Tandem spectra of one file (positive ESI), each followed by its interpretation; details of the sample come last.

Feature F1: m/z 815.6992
158.0189: 14%, 184.0716: 100%, 185.0773: 13%, 185.1084: 18%, 186.0753: 15%, 219.1158: 12% (C17H15+), 248.9080: 12%, 304.0519: 12%, 320.1879: 12%, 437.2049: 18%, 470.9392: 15%, 609.7759: 17%, 616.0802: 14%, 624.8643: 14%, 633.6605: 12% (C42H85N2O+), 652.9602: 12%, 680.6105: 13%, 754.9814: 14%
Call: Lipid: SM 42:1;O2 (C47H95N2O6P, [M+H]+). Sum composition; the individual chains are not resolved. It comes off at 382 s.

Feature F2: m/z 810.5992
133.0804: 14%, 176.0665: 12%, 184.0725: 100%, 257.1003: 14%, 277.0864: 12% (C18H13O3+), 278.9592: 14%, 313.2787: 13%, 386.9380: 14%, 390.9053: 11%, 414.7777: 14%, 438.2041: 12%, 456.2249: 15%, 513.4563: 11%, 609.1182: 11%, 667.4863: 13%, 699.0453: 12%, 749.3006: 12%, 759.8558: 12%
Call: Fragments are those of a phosphatidylcholine. Mass fits PC 38:4, C46H84NO8P, as [M+H]+. It comes off at 402 s.

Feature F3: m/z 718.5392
97.0612: 14%, 107.0926: 11%, 137.1328: 14% (C10H17+), 184.0731: 90%, 239.2397: 24%, 263.2375: 11% (C18H31O+), 265.2469: 9%, 338.2849: 9% (C24H36N+), 347.2655: 9%, 362.2790: 9% (C19H41NO3P+), 376.3712: 10%, 476.2339: 10%, 514.2581: 9%, 575.5040: 100% (C37H67O4+), 576.5066: 49%, 577.5187: 95% (C37H69O4+), 578.5280: 37% (C33H73NO4P+), 579.5340: 19% (C37H71O4+)
Call: Composition C39H77NO8P+; not identified further. Class: Glycerophospholipids. It comes off at 485 s.

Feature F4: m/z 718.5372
87.0399: 15%, 123.1156: 13% (C9H15+), 137.1352: 11%, 153.9642: 12%, 163.1447: 15%, 184.0727: 100%, 184.1005: 11%, 185.0728: 18%, 239.2400: 21%, 240.2465: 12%, 265.2520: 14% (C18H33O+), 307.0821: 27%, 325.0874: 15%, 575.5079: 33%, 576.5024: 12%, 577.5201: 79% (C37H69O4+), 578.5221: 41% (C33H73NO4P+), 578.6362: 11%
Call: Composition C39H77NO8P+; not identified further. Class: Glycerophospholipids. It comes off at 612 s.

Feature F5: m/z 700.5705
86.0930: 6%, 118.9077: 6%, 135.1176: 6% (C10H15+), 184.0726: 100%, 203.1651: 5% (C11H23O3+), 221.1388: 5%, 229.1442: 7% (C12H21O4+), 252.2706: 10%, 263.8178: 8%, 264.2694: 66% (C18H34N+), 265.2242: 6%, 265.2726: 21%, 279.2744: 7%, 282.2797: 10% (C18H36NO+), 502.5068: 11%, 503.5043: 8%, 520.5080: 15% (C34H66NO2+), 682.5560: 6% (C40H76NO7+ (H2O lost))
Call: Head-group and chain ions give hexosylceramide: HexCer 18:1;O2/16:0, C40H77NO8, [M+H]+. It comes off at 654 s.

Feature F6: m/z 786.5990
80.0315: 6%, 87.0417: 6%, 108.0014: 7%, 120.9625: 6%, 124.9967: 7%, 133.0845: 7%, 146.9799: 11%, 164.0115: 7%, 184.0727: 100%, 184.1075: 6% (C6H19NO3P+), 186.0824: 7%, 191.1222: 6%, 220.1756: 7%, 564.2215: 6%, 577.5138: 9%, 578.5469: 10% (C37H72NO3+), 599.4214: 6%, 782.5800: 8%
Call: Composition C44H85NO8P+; not identified further. Class: Glycerophospholipids. It comes off at 698 s.

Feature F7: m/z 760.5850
124.9990: 4%, 149.0429: 7% (C5H9O5+), 164.0193: 4%, 174.1458: 4%, 184.0728: 100%, 185.0808: 7% (C9H13O4+), 281.0501: 6%, 282.0538: 4%, 299.0617: 12%, 300.0635: 4%, 355.0741: 9%, 360.0255: 5%, 431.0863: 7%, 623.4869: 6%, 757.5743: 5%, 758.5842: 13%, 758.6512: 5%, 760.5874: 11% (precursor)
Call: Likely formula C42H82NO8P ([M+H]+, ion C42H83NO8P+). Class: Glycerophospholipids. It comes off at 722 s.

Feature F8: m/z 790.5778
87.0437: 15% (C4H7O2+), 124.9991: 12% (C2H6O4P+), 137.1260: 12%, 164.0103: 30% (C4H7NO4P+), 184.0734: 80%, 269.2472: 11% (C17H33O2+), 278.1093: 12%, 330.1702: 11% (C19H24NO4+), 348.2047: 15%, 627.5243: 12%, 649.5123: 12%, 667.5005: 12% (C39H72O6P+), 747.5004: 14%, 787.5873: 18%, 787.6833: 13%, 788.5277: 22%, 788.6170: 14%, 790.5767: 100% (precursor)
Call: ether phosphatidylcholine; PC O-38:7; C46H80NO7P; [M+H]+. Sum composition; the individual chains are not resolved. It comes off at 726 s.

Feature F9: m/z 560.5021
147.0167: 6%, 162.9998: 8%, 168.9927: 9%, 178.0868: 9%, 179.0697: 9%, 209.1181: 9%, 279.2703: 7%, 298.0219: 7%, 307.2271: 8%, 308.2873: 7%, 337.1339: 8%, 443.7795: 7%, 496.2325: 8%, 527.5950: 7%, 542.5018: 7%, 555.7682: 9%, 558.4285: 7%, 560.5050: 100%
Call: No annotation. It comes off at 750 s.

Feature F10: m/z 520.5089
95.0795: 7%, 149.1336: 8%, 171.9936: 7%, 177.1069: 8%, 211.2135: 7%, 221.2243: 7% (C16H29+), 225.2398: 7%, 236.2455: 7%, 242.2845: 7% (C16H36N+), 252.2682: 10% (C17H34N+), 256.2622: 9% (C16H34NO+), 263.2140: 7%, 264.2692: 100% (C18H34N+), 265.2702: 36%, 266.2706: 11%, 282.2773: 33% (C18H36NO+), 283.2747: 8%, 390.3388: 7%
Call: Lipid: Cer 18:1;O2/16:0 (C34H67NO3, [M+H-H2O]+). It comes off at 752 s.

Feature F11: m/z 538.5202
81.0680: 19%, 95.0851: 13% (C7H11+), 124.0838: 11%, 155.9634: 13%, 157.9907: 15%, 171.9991: 12%, 200.9519: 16%, 252.2648: 26%, 256.2806: 13%, 264.2681: 100% (C18H34N+), 265.2758: 32%, 282.2771: 52% (C18H36NO+), 283.2882: 15%, 291.0622: 11%, 309.2686: 15%, 371.1968: 14%, 520.5004: 12%, 536.6071: 14%
Call: Level 3: Cer 18:1;O2/16:0 | C34H67NO3 | [M+H]+. It comes off at 783 s.

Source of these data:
Organism listed for the study: Homo sapiens
Acquired on: maXis
Preparation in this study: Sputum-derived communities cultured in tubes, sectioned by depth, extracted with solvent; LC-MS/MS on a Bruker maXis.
Treatment: untreated
Material: sputum culture section
Project: 3D WinCF Tubes
Tags: cystic fibrosis
